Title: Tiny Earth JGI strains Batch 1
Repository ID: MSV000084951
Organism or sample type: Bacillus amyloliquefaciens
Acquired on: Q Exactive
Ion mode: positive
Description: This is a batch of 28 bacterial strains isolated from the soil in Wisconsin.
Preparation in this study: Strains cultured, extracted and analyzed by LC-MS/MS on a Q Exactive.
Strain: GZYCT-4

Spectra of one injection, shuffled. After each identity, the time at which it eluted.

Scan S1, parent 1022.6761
> 33 % | 86.097 [C5H12N+]
8–33 % | 199.181 [C11H23N2O+], 227.176 [C12H23N2O2+], 699.466, 324.218 [C18H30NO4+], 1022.675 [C52H92N7O13+ (precursor)], 201.124 [C9H17N2O3+], 342.203 [C16H28N3O5+], 342.228, 455.287, 84.045 [C4H6NO+], 455.314
≤ 8 % | 102.056 [C4H8NO2+], 437.303, 245.187 [C12H25N2O3+], 229.119 [C10H17N2O4+], 283.202 [C15H27N2O3+], 154.159 [C10H20N+]
Scan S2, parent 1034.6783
> 33 % | 86.097 [C5H12N+]
8–33 % | 84.045 [C4H6NO+], 201.124 [C9H17N2O3+], 199.181 [C11H23N2O+], 227.176 [C12H23N2O2+], 370.259, 328.187 [C13H24N6O4+•], 102.056 [C4H8NO2+], 352.249, 492.251, 685.451
≤ 8 % | 441.272, 255.170 [C13H23N2O3+], 154.159 [C10H20N+], 229.119 [C10H17N2O4+], 130.050 [C5H8NO3+], 84.082, 72.082
Scan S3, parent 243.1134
> 33 % | 243.113 [C14H15N2O2+ (precursor)], 152.058 [C7H8N2O2+•], 215.118 [C13H15N2O+]
8–33 % | 187.123 [C12H15N2+], 179.082 [C9H11N2O2+], 151.051 [C7H7N2O2+], 70.066 [C4H8N+], 211.145, 196.993, 160.113 [C11H14N+]
≤ 8 % | 86.097, 211.008, 170.097, 146.060
Scan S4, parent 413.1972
> 33 % | 133.065 [C9H9O+], 129.055 [C6H9O3+]
8–33 % | 69.034 [C4H5O+], 83.050 [C5H7O+], 111.044 [C6H7O2+], 107.086 [C8H11+], 81.034 [C5H5O+]
≤ 8 % | 279.122, 119.086 [C9H11+], 284.742, 116.071, 123.081, 151.076
Scan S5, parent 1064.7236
> 33 % | 86.097 [C5H12N+], 685.450 [C32H65N2O13+]
8–33 % | 199.181 [C11H23N2O+], 227.176 [C12H23N2O2+], 1064.725 [C55H98N7O13+ (precursor)], 201.124 [C9H17N2O3+], 84.045 [C4H6NO+], 380.279, 102.056 [C4H8NO2+], 398.291, 441.271, 328.187 [C15H26N3O5+], 511.375, 229.119 [C10H17N2O4+], 624.459, 130.050 [C5H8NO3+], 185.165 [C10H21N2O+], 215.103 [C9H15N2O4+]
Scan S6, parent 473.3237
> 33 % | 102.056 [C4H8NO2+], 84.045 [C4H6NO+], 212.202 [C13H26NO+], 70.066 [C4H8N+]
8–33 % | 314.233 [C17H32NO4+], 342.228 [C18H32NO5+], 59.061 [C2H7N2+], 86.097 [C5H12N+], 217.134 [C13H17N2O+], 132.103 [C6H14NO2+], 195.175 [C13H23O+], 229.155 [C11H21N2O3+], 245.129 [C14H17N2O2+]
≤ 8 % | 230.212 [C13H28NO2+], 130.050 [C5H8NO3+], 376.224, 120.082 [C8H10N+]
Scan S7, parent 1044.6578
> 33 % | 1044.658 [C52H91N7NaO13+ (precursor)]
8–33 % | 391.268 [C16H35N6O5+], 481.266, 728.495, 320.231
≤ 8 % | 463.255, 800.474, 931.569 [C49H79N4O13+], 594.347, 707.432, 657.459, 818.486 [C35H69N7NaO13+], 365.254, 758.210, 654.829, 702.478, 368.179 [C12H26N5O8+], 790.088
Scan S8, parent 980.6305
> 33 % | 86.097 [C5H12N+]
8–33 % | 227.176 [C12H23N2O2+], 296.185 [C14H24N4O3+•], 314.197 [C16H28NO5+], 685.451, 441.271, 201.124 [C9H17N2O3+], 427.281 [C22H39N2O6+], 199.181 [C11H23N2O+], 328.187 [C15H26N3O5+], 980.626 [C49H86N7O13+ (precursor)], 409.271 [C22H37N2O5+], 84.045 [C4H6NO+], 229.119 [C10H17N2O4+], 72.082, 130.050 [C5H8NO3+], 540.366 [C28H50N3O7+]
≤ 8 % | 286.202 [C15H28NO4+]
Scan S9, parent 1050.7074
> 33 % | 86.097 [C5H12N+]
8–33 % | 699.467, 199.181 [C11H23N2O+], 227.176 [C12H23N2O2+], 352.249 [C20H34NO4+], 201.124 [C9H17N2O3+], 342.203 [C16H28N3O5+], 483.344 [C26H47N2O6+], 229.119 [C10H17N2O4+], 455.287, 84.045 [C4H6NO+], 1050.710 [C54H96N7O13+ (precursor)], 370.260 [C20H36NO5+], 102.056 [C4H8NO2+], 596.427, 465.332
≤ 8 % | 937.626 [C48H85N6O12+], 154.160 [C10H20N+]
Scan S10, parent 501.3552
> 33 % | 102.056 [C4H8NO2+], 84.045 [C4H6NO+], 240.233 [C15H30NO+]
8–33 % | 342.264 [C19H36NO4+], 345.138, 86.097 [C5H12N+], 370.260 [C20H36NO5+], 319.122, 132.102 [C6H14NO2+], 301.112, 187.028
≤ 8 % | 225.081, 207.069, 223.207 [C15H27O+], 258.244 [C15H32NO2+], 130.050 [C5H8NO3+], 119.086 [C9H11+], 70.066 [C4H8N+]
Scan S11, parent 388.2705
> 33 % | 148.061 [C5H10NO4+], 130.050 [C5H8NO3+]
8–33 % | 102.056 [C4H8NO2+], 84.045 [C4H6NO+], 370.261 [C20H36NO5+]
≤ 8 % | 388.270 [C20H38NO6+ (precursor)], 240.232 [C15H30NO+], 332.137, 352.250 [C20H34NO4+], 371.795, 156.015, 325.381, 269.808, 364.968, 119.086 [C9H11+], 241.177, 127.964, 104.901
Scan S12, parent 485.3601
> 33 % | 102.056 [C4H8NO2+], 84.045 [C4H6NO+]
8–33 % | 354.264 [C20H36NO4+], 132.102 [C6H14NO2+], 86.097 [C5H12N+]
≤ 8 % | 326.270
Scan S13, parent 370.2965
> 33 % | 120.066 [C4H10NO3+], 102.056 [C4H8NO2+]
8–33 % | 74.061 [C3H8NO+], 370.296 [C21H40NO4+ (precursor)]
≤ 8 % | 121.102 [C9H13+], 95.086 [C7H11+], 135.117 [C10H15+], 56.050 [C3H6N+], 233.227
Scan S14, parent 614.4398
> 33 % | 86.097 [C5H12N+], 245.187 [C12H25N2O3+], 102.056 [C4H8NO2+]
8–33 % | 370.260 [C20H36NO5+], 84.045 [C4H6NO+], 240.233 [C15H30NO+]
≤ 8 % | 342.265 [C19H36NO4+], 132.102 [C6H14NO2+], 199.181
Scan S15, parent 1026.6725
> 33 % | 342.228 [C18H32NO5+], 86.097 [C5H12N+], 455.313 [C24H43N2O6+], 227.176 [C12H23N2O2+]
8–33 % | 685.451, 568.397 [C30H54N3O7+], 199.181 [C11H23N2O+], 441.272, 314.233 [C17H32NO4+], 102.056 [C4H8NO2+], 328.187 [C15H26N3O5+], 212.202 [C13H26NO+], 201.124 [C9H17N2O3+], 84.045 [C4H6NO+], 667.470
≤ 8 % | 72.082, 229.119 [C10H17N2O4+], 324.218 [C18H30NO4+]
Scan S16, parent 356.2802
> 33 % | 120.066 [C4H10NO3+], 102.056 [C4H8NO2+]
8–33 % | 74.061 [C3H8NO+], 356.282 [C20H38NO4+ (precursor)]
≤ 8 % | 121.102 [C9H13+], 296.145, 95.921, 56.050 [C3H6N+], 300.971, 92.128, 95.086 [C7H11+], 73.075, 271.735, 67.055 [C5H7+], 81.071 [C6H9+], 69.071 [C5H9+], 75.103, 57.018
Scan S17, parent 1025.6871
> 33 % | 86.097 [C5H12N+]
8–33 % | 1025.687 [C51H93N8O13+ (precursor)], 227.176 [C12H23N2O2+], 199.181 [C11H23N2O+], 84.045 [C4H6NO+], 687.455, 72.082 [C4H10N+], 87.100, 228.180
≤ 8 % | 102.056 [C4H8NO2+], 688.458, 201.124 [C9H17N2O3+], 185.166 [C10H21N2O+], 202.127, 442.272, 912.593 [C46H82N5O13+], 686.454, 904.115
Scan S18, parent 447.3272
> 33 % | 447.327 [C31H43O2+ (precursor)], 93.070 [C7H9+]
8–33 % | 145.101 [C11H13+], 95.086 [C7H11+], 147.117 [C11H15+], 135.117 [C10H15+], 107.086 [C8H11+], 185.133 [C14H17+], 201.164 [C15H21+], 109.102 [C8H13+], 119.086 [C9H11+], 81.071 [C6H9+], 159.117 [C12H15+], 161.133 [C12H17+]
≤ 8 % | 391.285, 348.107, 244.944, 140.013
Scan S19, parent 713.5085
> 33 % | 86.097 [C5H12N+], 370.260 [C20H36NO5+], 227.176 [C12H23N2O2+], 199.181 [C11H23N2O+], 102.056 [C4H8NO2+]
8–33 % | 483.344 [C26H47N2O6+], 240.233 [C15H30NO+], 231.171 [C11H23N2O3+], 344.255 [C17H34N3O4+], 84.045 [C4H6NO+], 342.265 [C19H36NO4+]
≤ 8 % | 352.248
Scan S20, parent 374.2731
> 33 % | 150.059 [C5H12NO2S+], 104.053 [C4H10NS+]
8–33 % | 133.032 [C5H9O2S+], 326.270 [C19H36NO3+], 56.050 [C3H6N+]
≤ 8 % | 61.012 [C2H5S+], 95.086 [C7H11+], 81.071 [C6H9+], 57.071

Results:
S1 (1022.6761): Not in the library, but it fragments like Surfactin A (CC(C)CCCCCCCC1CC(=O)NC(CCC(=O)O)C(=O)NC(CC(C)C)C(=O)NC(CC(C)C)C(=O)NC(C(C)C)C(=O)NC(CC(=O)O)C(=O)NC(CC(C)C)C(=O)NC(CC(C)C)C(=O)O1) offset by +14.0157 = +CH2. So [M+H]+ of C52H91N7O13. Suggests one more CH2 (methylated form or homolog). Treat the relationship as a lead only. RT = 1034 s
S2 (1034.6783): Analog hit: Surfactin B | CC(C)CCCCCCCCC1CC(=O)NC(CCC(=O)O)C(=O)NC(CC(C)C)C(=O)NC(CC(C)C)C(=O)NC(C(C)C)C(=O)NC(CC(=O)O)C(=O)NC(CC(C)C)C(=O)NC(CC(C)C)C(=O)O1 | [M+H]+ | delta +12.0000 | +C. Ion C53H92N7O13+, neutral C53H91N7O13. The scaffold is a hypothesis. RT = 1257 s
S3 (243.1134): Ion formula C14H15N2O2+; adduct and structure open. RT = 1289 s
S4 (413.1972): Tentative composition C24H29O6+. Confidence 0.66. RT = 1292 s
S5 (1064.7236): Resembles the [M+H]+ spectrum of Surfactin A (CC(C)CCCCCCCC1CC(=O)NC(CCC(=O)O)C(=O)NC(CC(C)C)C(=O)NC(CC(C)C)C(=O)NC(C(C)C)C(=O)NC(CC(=O)O)C(=O)NC(CC(C)C)C(=O)NC(CC(C)C)C(=O)O1, m/z 1008.6591); the precursor differs by +C4H8. Likely C55H97N7O13, observed as [M+H]+. The formula is firmer than the structure. RT = 1081 s
S6 (473.3237): Ion C24H45N2O7+, likely [M+H]+ of C24H44N2O7; structure open. RT = 1264 s.
Structure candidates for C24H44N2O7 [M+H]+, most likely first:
- CCCCCCCCCCC(O)CC(=O)NC(CCC(=O)O)C(=O)NC(CC(C)C)C(=O)O (in silico) (6%)
- CCCCCCCCCCC(O)CC(=O)NC(CCC(=O)O)C(=O)NC(C(=O)O)C(C)CC (in silico) (4%)
- something else (90%)
S7 (1044.6578): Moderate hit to Surfactin B, CC(C)CCCCCCCCC1CC(=O)NC(CCC(=O)O)C(=O)NC(CC(C)C)C(=O)NC(CC(C)C)C(=O)NC(C(C)C)C(=O)NC(CC(=O)O)C(=O)NC(CC(C)C)C(=O)NC(CC(C)C)C(=O)O1; C52H91N7O13 as [M+Na]+. The formula is firmer than the structure. The spectrum does not place double bonds or branches. RT = 1054 s
S8 (980.6305): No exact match. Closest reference: Surfactin B, CC(C)CCCCCCCCC1CC(=O)NC(CCC(=O)O)C(=O)NC(CC(C)C)C(=O)NC(CC(C)C)C(=O)NC(C(C)C)C(=O)NC(CC(=O)O)C(=O)NC(CC(C)C)C(=O)NC(CC(C)C)C(=O)O1 ([M+H]+ 1022.6748), shifted by -42.0470 (-C3H6). So [M+H]+ of C49H85N7O13. Suggests C3H6 fewer (shorter chain). Treat the relationship as a lead only. RT = 1002 s
S9 (1050.7074): Ion C54H96N7O13+, likely [M+H]+ of C54H95N7O13; structure open. RT = 1057 s.
Structure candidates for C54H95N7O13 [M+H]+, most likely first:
- CC(C)CCCCCCCCCC1CC(=O)NC(CCC(=O)O)C(=O)NC(CC(C)C)C(=O)NC(CC(C)C)C(=O)NC(CC(C)C)C(=O)NC(CC(=O)O)C(=O)NC(CC(C)C)C(=O)NC(CC(C)C)C(=O)O1 (in silico) (19%)
- [Ile4,7]Surfactin, CCCCCCCCCCCCC1CC(=O)NC(CCC(=O)O)C(=O)NC(CC(C)C)C(=O)NC(CC(C)C)C(=O)NC(C(C)CC)C(=O)NC(CC(=O)O)C(=O)NC(CC(C)C)C(=O)NC(C(C)CC)C(=O)O1 (3%)
- something else (78%)
S10 (501.3552): Ion C26H49N2O7+, likely [M+H]+ of C26H48N2O7; structure open. Likely class: Carboxylic acids and derivatives. RT = 1254 s
S11 (388.2705): Ion C20H38NO6+, likely [M+H]+ of C20H37NO6; structure open. Confidence 0.96. RT = 1263 s
S12 (485.3601): Ion C26H49N2O6+, likely [M+H]+ of C26H48N2O6; structure open. RT = 1003 s
S13 (370.2965): [M+H]+ of FA 17:1 amide of threonine, C21H39NO4; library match, given at the level the spectrum supports. The chain is known only by its carbons and double bonds. RT = 1006 s
S14 (614.4398): Ion C32H60N3O8+, likely [M+H]+ of C32H59N3O8; structure open. RT = 995 s
S15 (1026.6725): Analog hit: Surfactin A | CC(C)CCCCCCCC1CC(=O)NC(CCC(=O)O)C(=O)NC(CC(C)C)C(=O)NC(CC(C)C)C(=O)NC(C(C)C)C(=O)NC(CC(=O)O)C(=O)NC(CC(C)C)C(=O)NC(CC(C)C)C(=O)O1 | [M+H]+ | delta +18.0106 | +H2O. That gives C51H92N7O14+. Likely change: water added: a hydrated form, or a less dehydrated ion of the same compound. Treat the relationship as a lead only. RT = 1007 s
S16 (356.2802): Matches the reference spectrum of FA 16:1 amide of threonine: C20H37NO4, ion [M+H]+. Could also be FA 16:1 amide of homoserine. RT = 990 s
S17 (1025.6871): Ion formula C51H93N8O13+; adduct and structure open. Another ion of the same compound would help confirm this. RT = 1254 s
S18 (447.3272): Tentative composition C31H43O2+. RT = 1215 s
S19 (713.5085): Ion C37H69N4O9+, likely [M+H]+ of C37H68N4O9; structure open. Likely class: Carboxylic acids and derivatives. Confidence 0.99. RT = 1006 s.
Structure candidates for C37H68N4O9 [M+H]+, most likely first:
- Gageotetrin C, CCC(C)CC(C)CCCCC(O)CC(=O)NC(CCC(=O)O)C(=O)NC(CC(C)C)C(=O)NC(CC(C)C)C(=O)NC(CC(C)C)C(=O)O (6%)
- CCC(C)CC(C)CCCCCC(O)CC(=O)NC(CCC(=O)O)C(=O)NC(CC(C)C)C(=O)NC(CC(C)C)C(=O)NC(C(=O)O)C(C)C (in silico) (4%)
- CCC(C)CCCCCCCCC(O)CC(=O)NC(CCC(=O)O)C(=O)NC(CC(C)C)C(=O)NC(CC(C)C)C(=O)NC(C(=O)O)C(C)C (in silico) (3%)
- something else (87%)
S20 (374.2731): Ion C20H40NO3S+, likely [M+H]+ of C20H39NO3S; structure open. Likely class: Carboxylic acids and derivatives. RT = 1009 s
